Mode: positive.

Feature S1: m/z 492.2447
- 70.065,15 C4H8N+
- 72.081,22 C4H10N+
- 74.060,27 C3H8NO+
- 84.044,9 C4H6NO+
- 87.044,9 C4H7O2+
- 89.060,21 C4H9O2+
- 133.086,12
- 159.113,100 C7H15N2O2+
- 187.108,54 C8H15N2O3+
- 188.070,76 C11H10NO2+
- 205.097,62 C11H13N2O2+
- 245.092,13 C13H13N2O3+
- 288.159,20 C17H22NO3+
- 306.144,91 C15H20N3O4+
Annotation?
Ion C23H34N5O7+, likely [M+H]+ of C23H33N5O7; structure open. Estimated probability 0.98. tR 2.9 min.
Chance of each structure for C23H33N5O7 [M+H]+: CC(C)C(NC(=O)C(N)CO)C(=O)NC(C(=O)NC(Cc1c[nH]c2ccccc12)C(=O)O)C(C)O (in silico): 0.21; other: 0.79

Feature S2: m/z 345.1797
- 89.060,10
- 212.107,15 C14H14NO+
- 224.107,7 C15H14NO+
- 239.118,37 C15H15N2O+
- 240.102,38 C15H14NO2+
- 240.139,16 C16H18NO+
- 268.133,100 C17H18NO2+
- 269.136,9
- 281.128,9 C17H17N2O2+
- 282.112,42 C17H16NO3+
- 299.139,24 C17H19N2O3+
- 310.143,16 C19H20NO3+
- 328.154,8 C19H22NO4+
- 345.180,23 precursor
Annotation?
Composition C19H25N2O4+; not identified further. Estimated probability 0.98. tR 2.7 min.

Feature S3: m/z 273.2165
- 69.070,9 C5H9+
- 86.096,100 C5H12N+
- 103.123,4 C5H15N2+
- 170.118,10 C9H16NO2+
- 237.196,20 C14H25N2O+
- 238.180,9 C14H24NO2+
- 255.206,10 C14H27N2O2+
- 256.189,4
- 273.217,93 precursor
Which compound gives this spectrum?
Ion C14H29N2O3+, likely [M+H]+ of C14H28N2O3; structure open. Class: Fatty Acyls. Estimated probability 0.99. tR 2.5 min.
Chance of each structure for C14H28N2O3 [M+H]+: NCCCCCNC(=O)CCCCCCCC(=O)O (in silico): 0.20; other: 0.80

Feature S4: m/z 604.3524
- 69.034,12 C4H5O+
- 83.049,8 C5H7O+
- 85.028,7 C4H5O2+
- 87.044,35 C4H7O2+
- 89.060,100 C4H9O2+
- 99.044,31 C5H7O2+
- 111.044,14 C6H7O2+
- 125.060,6 C7H9O2+
- 129.055,9 C6H9O3+
- 133.086,55
- 155.070,19 C8H11O3+
- 173.081,7 C8H13O4+
- 177.112,12 C8H17O4+
- 293.143,8
Which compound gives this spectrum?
Ion C26H54NO14+, likely [M+NH4]+ of C26H50O14; structure open. Estimated probability 0.96. tR 2.9 min.

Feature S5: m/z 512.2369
- 70.065,7
- 75.044,5 C3H7O2+
- 87.044,7 C4H7O2+
- 89.060,100 C4H9O2+
- 126.055,7
- 133.086,71
- 138.055,36
- 144.065,6
- 168.065,14 C8H10NO3+
- 177.112,19 C8H17O4+
- 186.076,8 C8H12NO4+
- 204.087,23 C8H14NO5+
- 415.253,42 C18H39O10+
- 432.280,7
What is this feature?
Composition C18H42NO13S+; not identified further. Class: Organic sulfuric acids and derivatives. Estimated probability 0.92. tR 2.3 min.

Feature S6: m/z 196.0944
- 70.065,7 C4H8N+
- 84.960,7
- 89.060,100 C4H9O2+
- 90.063,8
- 107.070,6 C4H11O3+
- 133.086,18
- 136.076,21 C8H10NO+
- 138.066,24
- 150.091,21
- 150.128,8
- 168.102,14
- 174.019,5
- 175.089,7
- 196.095,33 precursor
What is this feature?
Ion C8H15NNaO3+, likely [M+Na]+ of C8H15NO3; structure open. Class: Carboxylic acids and derivatives. This ion alone may not settle the call. Estimated probability 0.90. tR 2.1 min.

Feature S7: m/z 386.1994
- 79.054,48 C6H7+
- 81.070,83 C6H9+
- 88.039,87 C3H6NO2+
- 91.054,77 C7H7+
- 93.070,100 C7H9+
- 95.085,71 C7H11+
- 105.070,84 C8H9+
- 107.085,63 C8H11+
- 119.085,84 C9H11+
- 131.085,72 C10H11+
- 133.101,72
- 145.101,75 C11H13+
- 169.101,47 C13H13+
- 187.148,81 C14H19+
Which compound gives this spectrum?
Ion C19H32NO5S+, likely [M+H]+ of C19H31NO5S; structure open. Estimated probability 0.75. tR 3.9 min.
Chance of each structure for C19H31NO5S [M+H]+: CC1CCCC=CC2CCCC2C(O)C(SCC(N)C(=O)O)CC(=O)O1 (in silico): 0.15; other: 0.85

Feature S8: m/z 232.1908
- 56.050,3 C3H6N+
- 57.070,4 C4H9+
- 71.086,4 C5H11+
- 74.060,14 C3H8NO+
- 88.076,37 C4H10NO+
- 102.055,4 C4H8NO2+
- 120.065,7 C4H10NO3+
- 170.154,5
- 186.185,54 C11H24NO+
- 187.189,2
- 214.180,6 C12H24NO2+
- 232.191,100 precursor
Identity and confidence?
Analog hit: a known compound | CCCCCCCCNC(CO)C(=O)O | [M+H]+ | delta +14.0157 | +CH2. Ion C12H26NO3+, neutral C12H25NO3. Probably one more CH2 (methylated form or homolog); the site is not known. The scaffold is a hypothesis. tR 3.4 min.

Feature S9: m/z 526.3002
- 73.029,26 C3H5O2+
- 85.065,9 C5H9O+
- 89.060,39 C4H9O2+
- 133.086,18
- 141.018,11 C6H5O4+
- 147.117,8 C11H15+
- 159.117,18 C12H15+
- 201.127,8 C14H17O+
- 253.195,8 C19H25+
- 279.210,31 C21H27+
- 297.220,100 C21H29O+
- 298.224,9
- 315.231,47 C21H31O2+
- 333.242,18 C21H33O3+
What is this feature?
Ion C27H44NO9+, likely [M+NH4]+ of C27H40O9; structure open. Class: Steroids and steroid derivatives. Estimated probability 0.97. tR 3.8 min.

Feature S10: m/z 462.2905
- 57.034,6 C3H5O+
- 75.044,5 C3H7O2+
- 86.096,7
- 87.044,24 C4H7O2+
- 89.060,100 C4H9O2+
- 101.060,13 C5H9O2+
- 103.039,17 C4H7O3+
- 119.070,5 C5H11O3+
- 131.070,6 C6H11O3+
- 133.086,61
- 145.086,5 C7H13O3+
- 163.096,5 C7H15O4+
- 177.112,16 C8H17O4+
- 445.265,9 C19H41O11+
Identity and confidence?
Composition C19H44NO11+; not identified further. Estimated probability 0.99. tR 2.5 min.

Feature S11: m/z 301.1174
- 89.060,5
- 210.091,4
- 227.082,10 C13H11N2O2+
- 227.118,17 C14H15N2O+
- 240.089,7
- 241.097,6 C14H13N2O2+
- 255.113,100 C15H15N2O2+
- 256.116,8
- 283.107,8 C16H15N2O3+
- 301.118,11 precursor
What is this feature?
Ion C16H17N2O4+, likely [M+H]+ of C16H16N2O4; structure open. Estimated probability 0.83. tR 3.7 min.
Chance of each structure for C16H16N2O4 [M+H]+: C=CC1=C(C)C(=CC2=C(C)C(=CCC(=O)O)C(=O)N2)NC1=O (in silico): 0.05; C=CC1=C(C)C(=O)NC1=CC1=C(C)C(=CCC(=O)O)C(=O)N1 (in silico): 0.05; other: 0.90

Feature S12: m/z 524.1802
- 70.065,100 C4H8N+
- 84.044,6 C4H6NO+
- 101.071,8 C4H9N2O+
- 120.081,6 C8H10N+
- 137.071,3
- 163.050,6 C8H7N2O2+
- 165.066,10 C8H9N2O2+
- 260.103,3
- 263.139,58 C14H19N2O3+
- 315.132,3
- 342.145,9
- 425.182,8 C22H25N4O5+
- 427.197,12 C22H27N4O5+
Annotation?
Ion C22H30N5O8S+, likely [M+NH4]+ of C22H26N4O8S; structure open. Class: Carboxylic acids and derivatives. Estimated probability 0.90. tR 2.7 min.

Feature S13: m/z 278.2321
- 56.050,2 C3H6N+
- 58.066,4 C3H8N+
- 74.060,3 C3H8NO+
- 86.060,4 C4H8NO+
- 88.076,7 C4H10NO+
- 104.070,3 C4H10NO2+
- 132.102,2 C6H14NO2+
- 162.112,2 C7H16NO3+
- 166.107,4 C6H16NO4+
- 186.185,34 C11H24NO+
- 187.189,2
- 230.211,12 C13H28NO2+
- 260.222,2 C14H30NO3+
- 278.232,100 precursor
Annotation?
Composition C14H32NO4+; not identified further. Class: Organonitrogen compounds. Estimated probability 0.97. tR 3.9 min.

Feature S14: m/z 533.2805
- 60.045,5 C2H6NO+
- 70.065,8 C4H8N+
- 84.044,11 C4H6NO+
- 89.060,8 C4H9O2+
- 116.071,100 C5H10NO2+
- 126.055,36 C6H8NO2+
- 133.086,6
- 138.055,17 C7H8NO2+
- 144.065,13 C6H10NO3+
- 186.076,12 C8H12NO4+
- 187.144,63 C9H19N2O2+
- 204.086,14 C8H14NO5+
- 215.139,30 C10H19N2O3+
- 327.201,7
Identity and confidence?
Ion C23H41N4O10+, likely [M+H]+ of C23H40N4O10; structure open. Class: Carboxylic acids and derivatives. Estimated probability 1.00. tR 1.6 min.

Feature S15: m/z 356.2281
- 59.050,11 C3H7O+
- 70.065,4
- 86.096,5
- 87.044,100 C4H7O2+
- 89.060,78 C4H9O2+
- 103.075,10 C5H11O2+
- 131.070,38 C6H11O3+
- 133.086,44
- 163.096,5 C7H15O4+
- 175.096,20 C8H15O4+
- 177.112,13 C8H17O4+
- 219.122,4
- 339.201,5 C15H31O8+
- 356.229,26 precursor
What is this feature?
Ion C15H34NO8+, likely [M+NH4]+ of C15H30O8; structure open. Estimated probability 0.92. tR 2.7 min.
Chance of each structure for C15H30O8 [M+NH4]+: COCCOCCOCCOCCOCCOCCC(=O)OC: 0.40; COCCOCCOCCOCCOCCOCCOCC=O: 0.04; other: 0.56

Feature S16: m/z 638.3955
- 59.050,7 C3H7O+
- 87.044,67 C4H7O2+
- 89.060,100 C4H9O2+
- 90.063,9
- 103.075,7 C5H11O2+
- 131.070,19 C6H11O3+
- 133.086,55
- 134.089,7
- 175.096,11 C8H15O4+
- 177.112,14 C8H17O4+
What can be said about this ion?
Ion C27H60NO15+, likely [M+NH4]+ of C27H56O15; structure open. Estimated probability 0.72. tR 3.1 min.

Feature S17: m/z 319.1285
- 214.086,5 C13H12NO2+
- 227.082,6 C13H11N2O2+
- 227.118,11 C14H15N2O+
- 228.102,8 C14H14NO2+
- 240.088,6
- 241.097,18 C14H13N2O2+
- 255.113,100 C15H15N2O2+
- 256.096,52 C15H14NO3+
- 257.100,4
- 257.128,4 C15H17N2O2+
- 283.107,33 C16H15N2O3+
- 284.088,8
- 301.118,35 C16H17N2O4+
- 302.101,50 C16H16NO5+
Annotation?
Ion C16H19N2O5+, likely [M+H]+ of C16H18N2O5; structure open. Estimated probability 0.90. tR 3.2 min.
Chance of each structure for C16H18N2O5 [M+H]+: C=CC1=C(C)C(=O)NC1=CC1(O)NC(=O)C(CCC(=O)O)=C1C: 0.16; C=CC1=C(C)C(=O)NC1(O)C=C1NC(=O)C(CCC(=O)O)=C1C: 0.15; C=CC1=C(C)C(O)(C=C2NC(=O)C(CCC(=O)O)=C2C)NC1=O: 0.12; C=CC1=C(C)C(=CC2(O)NC(=O)C(CCC(=O)O)=C2C)NC1=O: 0.12; other: 0.45

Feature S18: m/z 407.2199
- 60.081,12 C3H10N+
- 85.028,100 C4H5O2+
- 125.096,21 C8H13O+
- 130.086,8 C6H12NO2+
- 143.107,8 C8H15O2+
- 144.102,11 C7H14NO2+
- 227.128,33 C12H19O4+
- 286.201,3
- 407.221,66 precursor
Annotation?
Ion C18H35N2O6S+, likely [M+H]+ of C18H34N2O6S; structure open. Estimated probability 0.92. tR 2.6 min.
Chance of each structure for C18H34N2O6S [M+H]+: CCCCCC(CC(=O)OC(CC(=O)[O-])C[N+](C)(C)C)SCC(N)C(=O)O (in silico): 0.19; other: 0.81

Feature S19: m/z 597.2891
- 70.065,100 C4H8N+
- 75.044,12 C3H7O2+
- 84.044,7 C4H6NO+
- 85.028,4
- 97.028,4 C5H5O2+
- 126.055,17 C6H8NO2+
- 138.055,18 C7H8NO2+
- 195.113,7 C10H15N2O2+
- 199.108,5 C9H15N2O3+
- 227.103,19 C10H15N2O4+
- 256.127,4
- 324.153,14
- 439.219,24 C20H31N4O7+
- 482.225,4 C21H32N5O8+
What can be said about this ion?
Ion C26H41N6O10+, likely [M+H]+ of C26H40N6O10; structure open. Class: Polypeptides. Estimated probability 0.98. tR 2.0 min.

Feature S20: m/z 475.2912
- 70.065,79 C4H8N+
- 72.081,12 C4H10N+
- 89.060,3
- 120.081,24 C8H10N+
- 219.149,10 C13H19N2O+
- 229.155,100 C11H21N2O3+
- 230.158,4
- 299.138,5 C17H19N2O3+
Best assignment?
Ion C25H39N4O5+, likely [M+H]+ of C25H38N4O5; structure open. Estimated probability 1.00. tR 3.6 min.
Chance of each structure for C25H38N4O5 [M+H]+: CCC(C)C(NC(=O)C1CCCN1C(=O)C(Cc1ccccc1)NC(=O)C(N)C(C)C)C(=O)O (in silico): 0.08; CC(C)CC(NC(=O)C1CCCN1C(=O)C(Cc1ccccc1)NC(=O)C(N)C(C)C)C(=O)O (in silico): 0.07; other: 0.85

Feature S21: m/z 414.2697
- 73.029,19 C3H5O2+
- 87.044,39 C4H7O2+
- 89.060,100 C4H9O2+
- 115.075,73 C6H11O2+
- 131.070,4 C6H11O3+
- 133.086,56
- 159.102,6 C8H15O3+
- 177.112,13 C8H17O4+
- 414.270,9 precursor
Which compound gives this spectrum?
Ion C18H40NO9+, likely [M+NH4]+ of C18H36O9; structure open. Class: Organooxygen compounds. Estimated probability 0.96. tR 2.9 min.
Chance of each structure for C18H36O9 [M+NH4]+: C=COCCOCCOCCOCCOCCOCCOCCOCCO: 0.46; CCCC(=O)OCCOCCOCCOCCOCCOCCOCCO: 0.05; 1,4,7,10,13,16,19,22,25-nonaoxacycloheptacosane, C1COCCOCCOCCOCCOCCOCCOCCOCCO1: 0.03; other: 0.46

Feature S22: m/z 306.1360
- 79.054,10 C6H7+
- 81.070,8 C6H9+
- 88.039,16 C3H6NO2+
- 93.070,12 C7H9+
- 105.070,10 C8H9+
- 107.085,100 C8H11+
- 121.101,18 C9H13+
- 122.027,11 C3H8NO2S+
- 123.080,16 C8H11O+
- 131.085,9 C10H11+
- 141.091,13 C8H13O2+
- 149.096,82 C10H13O+
- 167.107,32 C10H15O2+
- 202.107,12 C9H16NO4+
What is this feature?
Ion C13H24NO5S+, likely [M+H]+ of C13H23NO5S; structure open. Estimated probability 0.74. tR 2.2 min.

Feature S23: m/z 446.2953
- 70.065,9
- 72.081,12
- 84.081,3
- 85.029,4 C4H5O2+
- 86.097,19
- 87.044,10 C4H7O2+
- 89.060,100 C4H9O2+
- 105.070,3
- 133.086,66
- 173.129,3
- 177.112,14 C8H17O4+
- 187.107,5
- 271.129,41
- 387.271,4
Best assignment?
Ion C19H44NO10+, likely [M+NH4]+ of C19H40O10; structure open. Class: Organooxygen compounds. Estimated probability 0.95. tR 2.8 min.
Chance of each structure for C19H40O10 [M+NH4]+: nonaethylene glycol monomethyl ether, COCCOCCOCCOCCOCCOCCOCCOCCOCCO: 0.30; OCCOCCOCCCOCCOCCOCCOCCOCCOCCO (in silico): 0.03; other: 0.67

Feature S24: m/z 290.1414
- 81.070,5 C6H9+
- 86.006,7 C3H4NS+
- 107.085,5 C8H11+
- 109.101,9 C8H13+
- 122.027,4 C3H8NO2S+
- 132.011,34 C4H6NO2S+
- 184.115,44 C10H18NS+
- 187.079,17 C9H15O2S+
- 226.126,32 C12H20NOS+
- 230.121,100 C11H20NO2S+
- 231.124,6
- 244.136,56 C12H22NO2S+
- 245.139,4
- 290.141,100 precursor
Which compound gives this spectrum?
Ion C13H24NO4S+, likely [M+H]+ of C13H23NO4S; structure open. Class: Carboxylic acids and derivatives. Estimated probability 0.71. tR 3.5 min.

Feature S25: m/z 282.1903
- 87.044,3
- 89.060,100 C4H9O2+
- 133.086,38
- 177.112,21 C8H17O4+
- 282.191,26 precursor
What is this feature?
Composition C12H28NO6+; not identified further. Class: Organooxygen compounds. Estimated probability 1.00. tR 2.1 min.

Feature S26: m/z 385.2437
- 59.050,36 C3H7O+
- 70.065,4
- 86.096,8
- 87.044,100 C4H7O2+
- 89.060,60 C4H9O2+
- 103.039,27 C4H7O3+
- 103.075,34 C5H11O2+
- 131.070,6 C6H11O3+
- 133.086,32
- 147.101,7 C7H15O3+
- 177.112,7 C8H17O4+
- 215.139,4
Which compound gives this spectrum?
Ion C17H37O9+, likely [M+H]+ of C17H36O9; structure open. Class: Organooxygen compounds. Estimated probability 0.96. tR 2.8 min.
Chance of each structure for C17H36O9 [M+H]+: COCCOCCOCCOCCOCCOCCOCCOCCO: 0.49; other: 0.51

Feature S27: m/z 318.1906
- 60.081,24 C3H10N+
- 72.081,10 C4H10N+
- 83.086,23 C6H11+
- 85.028,79 C4H5O2+
- 86.096,13 C5H12N+
- 102.091,9 C5H12NO+
- 111.080,20 C7H11O+
- 139.075,16 C8H11O2+
- 157.086,46 C8H13O3+
- 159.113,39
- 173.128,31
- 175.096,80 C8H15O4+
- 259.117,25 C12H19O6+
- 318.191,100 precursor
Annotation?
Fragments are those of a acylcarnitine. Mass fits CAR 8:1;O2, C15H27NO6, as [M+H]+. Only the carbons, unsaturation and extra oxygens of the chain are known. tR 2.1 min.

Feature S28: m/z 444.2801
- 59.050,6 C3H7O+
- 70.065,10
- 73.029,4 C3H5O2+
- 73.065,5 C4H9O+
- 86.096,11
- 87.044,85 C4H7O2+
- 89.060,100 C4H9O2+
- 90.063,4
- 103.075,6 C5H11O2+
- 131.070,19 C6H11O3+
- 133.086,50
- 175.097,15 C8H15O4+
- 177.112,12 C8H17O4+
- 444.281,11 precursor
Which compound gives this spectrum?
Ion C19H42NO10+, likely [M+NH4]+ of C19H38O10; structure open. Estimated probability 0.91. tR 3.1 min.
Chance of each structure for C19H38O10 [M+NH4]+: COCCOCCOCCOCCOCCOCCOCCOCCC(=O)OC: 0.14; OCCOCCOCCOCCOCCOCCOCCOCCOCC1CO1: 0.05; other: 0.81

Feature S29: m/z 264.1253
- 55.018,7 C3H3O+
- 55.055,20 C4H7+
- 67.055,5 C5H7+
- 69.034,5 C4H5O+
- 69.070,4 C5H9+
- 81.070,6 C6H9+
- 83.086,22 C6H11+
- 97.101,74 C7H13+
- 107.085,9 C8H11+
- 115.058,24 C6H11S+
- 125.096,100 C8H13O+
- 143.107,30 C8H15O2+
- 247.100,38 C11H19O4S+
- 264.126,5 precursor
What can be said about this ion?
Composition C11H22NO4S+; not identified further. Estimated probability 1.00. tR 3.0 min.

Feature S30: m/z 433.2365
- 60.081,15 C3H10N+
- 70.065,21 C4H8N+
- 81.070,8 C6H9+
- 85.028,100 C4H5O2+
- 89.060,19 C4H9O2+
- 123.117,9 C9H15+
- 130.086,20 C6H12NO2+
- 133.086,9
- 144.102,18 C7H14NO2+
- 151.112,14 C10H15O+
- 169.122,10 C10H17O2+
- 253.143,32 C14H21O4+
- 263.139,15
- 433.237,61 precursor
What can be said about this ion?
Ion C20H37N2O6S+, likely [M+H]+ of C20H36N2O6S; structure open. Estimated probability 0.91. tR 3.2 min.
Chance of each structure for C20H36N2O6S [M+H]+: CCCCCC=CC(CC(=O)OC(CC(=O)[O-])C[N+](C)(C)C)SCC(N)C(=O)O (in silico): 0.14; CCCCCC=CC(CC(=O)OC(CCC(=O)[O-])[N+](C)(C)C)SCC(N)C(=O)O (in silico): 0.03; other: 0.83

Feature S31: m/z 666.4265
- 59.050,90 C3H7O+
- 73.065,6 C4H9O+
- 87.044,16 C4H7O2+
- 89.060,100 C4H9O2+
- 103.075,90 C5H11O2+
- 117.091,6 C6H13O2+
- 131.070,5 C6H11O3+
- 133.086,53
- 147.102,29 C7H15O3+
- 177.112,13 C8H17O4+
What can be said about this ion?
Ion C29H64NO15+, likely [M+NH4]+ of C29H60O15; structure open. Class: Organooxygen compounds. Estimated probability 0.99. tR 3.4 min.
Chance of each structure for C29H60O15 [M+NH4]+: COCCOCCOCCOCCOCCOCCOCCOCCOCCOCCOCCOCCOCCOCCO: 0.49; other: 0.51

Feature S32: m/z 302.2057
- 72.081,3 C4H10N+
- 75.055,10
- 86.096,67 C5H12N+
- 132.102,13 C6H14NO2+
- 143.118,100 C7H15N2O+
- 144.122,3
- 171.113,19
- 187.108,3 C8H15N2O3+
- 255.112,4
Annotation?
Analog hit: ValylIsoleucine | CCC(C)C(NC(=O)C(N)C(C)C)C(=O)O | [M+H]+ | delta +71.0371 | +C3H5NO. Formula C14H27N3O4, [M+H]+. Treat the relationship as a lead only. tR 2.8 min.

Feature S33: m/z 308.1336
- 86.096,100 C5H12N+
- 115.087,8
- 123.007,13
- 132.102,19 C6H14NO2+
- 140.034,11 C6H6NO3+
- 166.086,7 C9H12NO2+
- 176.055,8 C6H10NO5+
- 177.050,8
- 180.102,19 C10H14NO2+
- 208.097,57 C11H14NO3+
- 226.107,41 C11H16NO4+
- 244.118,88 C11H18NO5+
- 254.101,9 C12H16NO5+
- 290.123,11 C12H20NO7+
What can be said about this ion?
Ion C12H22NO8+, likely [M+H]+ of C12H21NO8; structure open. Class: Carboxylic acids and derivatives. Estimated probability 0.99. tR 1.6 min.

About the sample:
Sample origin: Homo sapiens
Mass spectrometer: Q Exactive
Study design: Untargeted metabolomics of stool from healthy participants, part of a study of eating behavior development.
Extract: ethanol-water (9:1)
Clinical group: healthy
Method: C18 RP-UHPLC, Q Exactive, positive mode
Material: stool
Project: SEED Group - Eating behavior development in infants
